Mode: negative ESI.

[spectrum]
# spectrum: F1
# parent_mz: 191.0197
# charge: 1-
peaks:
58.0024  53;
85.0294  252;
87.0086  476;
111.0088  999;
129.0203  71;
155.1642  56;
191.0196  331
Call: Fragments: 111.0088 C5H3O3-, 87.0086 C3H3O3-, 85.0294 C4H5O2-. Best structure, with high confidence: Citric acid, O=C(O)CC(O)(CC(=O)O)C(=O)O (C6H8O7, [M-H]-). Class: Carboxylic acids and derivatives. tR 7.5 min. CE 30.
Possible structures for C6H8O7 [M-H]- (probability): Citric acid, O=C(O)CC(O)(CC(=O)O)C(=O)O: 94%; something else: 6%

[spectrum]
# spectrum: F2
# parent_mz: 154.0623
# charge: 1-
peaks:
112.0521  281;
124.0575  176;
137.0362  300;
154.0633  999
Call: Ion formula C6H8N3O2-; adduct and structure open. tR 7.5 min. CE 30.

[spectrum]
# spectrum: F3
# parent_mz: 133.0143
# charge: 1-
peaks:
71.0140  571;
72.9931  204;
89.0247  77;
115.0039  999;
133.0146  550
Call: Ion formula C4H5O5-; adduct and structure open. Class: Hydroxy acids and derivatives. tR 7.6 min. CE 40.

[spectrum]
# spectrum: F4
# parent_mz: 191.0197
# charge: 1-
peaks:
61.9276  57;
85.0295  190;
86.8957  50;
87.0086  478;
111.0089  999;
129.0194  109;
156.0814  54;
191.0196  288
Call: Peaks explained: 129.0194 C5H5O4-, 111.0089 C5H3O3-, 87.0086 C3H3O3-, 85.0295 C4H5O2-. Best structure, with high confidence: Citric acid, O=C(O)CC(O)(CC(=O)O)C(=O)O (C6H8O7, [M-H]-). Class: Carboxylic acids and derivatives. tR 7.6 min. CE 30.
Possible structures for C6H8O7 [M-H]- (probability): Citric acid, O=C(O)CC(O)(CC(=O)O)C(=O)O: 94%; something else: 6%

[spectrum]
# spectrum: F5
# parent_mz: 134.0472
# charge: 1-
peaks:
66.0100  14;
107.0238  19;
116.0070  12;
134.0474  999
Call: Ion formula C5H4N5-; adduct and structure open. tR 7.6 min. CE 10.

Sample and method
Acquired on: Thermo Orbitrap Exploris 120
Run details: run type: pooled QC; chromatography: HILIC; Atlantis Premier BEH Z-HILIC Column (2.1 × 100 mm, 1.7 μm); material: Tumor cells
Data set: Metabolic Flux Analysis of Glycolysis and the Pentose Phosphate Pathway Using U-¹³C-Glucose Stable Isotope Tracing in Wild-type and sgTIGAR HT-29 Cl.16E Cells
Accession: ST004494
